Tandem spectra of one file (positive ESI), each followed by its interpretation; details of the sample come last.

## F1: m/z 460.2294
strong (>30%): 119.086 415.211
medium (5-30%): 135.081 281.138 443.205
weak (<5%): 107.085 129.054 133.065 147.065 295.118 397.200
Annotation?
Fragments: 443.205 C25H31O7+, 415.211 C24H31O6+, 281.138 C15H21O5+, 135.081 C9H11O+, 119.086 C9H11+. C25H34NO7+; most likely C25H30O7 as [M+NH4]+. No structure assigned. (p = 0.94). Elutes at 0.8 min.

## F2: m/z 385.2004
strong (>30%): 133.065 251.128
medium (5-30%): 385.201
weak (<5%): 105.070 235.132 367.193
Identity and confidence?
Fragments: 251.128 C14H19O4+, 133.065 C9H9O+. Ion formula C23H29O5+; adduct and structure open. (p = 0.99). Elutes at 1.0 min.

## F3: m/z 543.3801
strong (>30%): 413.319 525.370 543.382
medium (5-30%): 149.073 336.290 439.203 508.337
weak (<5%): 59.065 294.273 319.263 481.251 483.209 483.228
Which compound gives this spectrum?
Fragment formulas: 525.370 C29H53N2O4S+, 413.319 C23H45N2O2S+, 336.290 C21H38NO2+. C29H55N2O5S+; most likely C29H54N2O5S as [M+H]+. No structure assigned. Class: Fatty Acyls. (p = 0.94). Elutes at 3.3 min.
Candidates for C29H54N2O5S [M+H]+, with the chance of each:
CCCCCCCCC=CCCCCCCCC(=O)SCCNC(=O)CCNC(=O)C(O)C(C)(C)CO (in silico): 0.17
other: 0.83

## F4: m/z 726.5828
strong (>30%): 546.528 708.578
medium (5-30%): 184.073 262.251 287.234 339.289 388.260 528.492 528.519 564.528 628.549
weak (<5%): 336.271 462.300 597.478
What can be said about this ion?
Main product ions: 708.578 C42H78NO7+, 339.289 C21H39O3+, 262.251 C18H32N+. C42H80NO8+; most likely C42H79NO8 as [M+H]+. No structure assigned. (p = 0.94). Elutes at 5.2 min.

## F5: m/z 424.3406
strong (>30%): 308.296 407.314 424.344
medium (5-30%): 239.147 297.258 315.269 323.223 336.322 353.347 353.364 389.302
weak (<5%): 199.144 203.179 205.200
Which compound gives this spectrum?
Assigned ions: 407.314 C25H43O4+, 389.302 C25H41O3+, 315.269 C22H35O+, 308.296 C20H38NO+, 297.258 C22H33+, 203.179 C15H23+. Ion formula C25H46NO4+; adduct and structure open. (p = 0.95). Elutes at 2.9 min.

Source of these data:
Species: Mus musculus
Treatment: high-fat diet plus streptozotocin
Material: sciatic nerve
Strain: C57BL/6
Time: 16 weeks of age
Project: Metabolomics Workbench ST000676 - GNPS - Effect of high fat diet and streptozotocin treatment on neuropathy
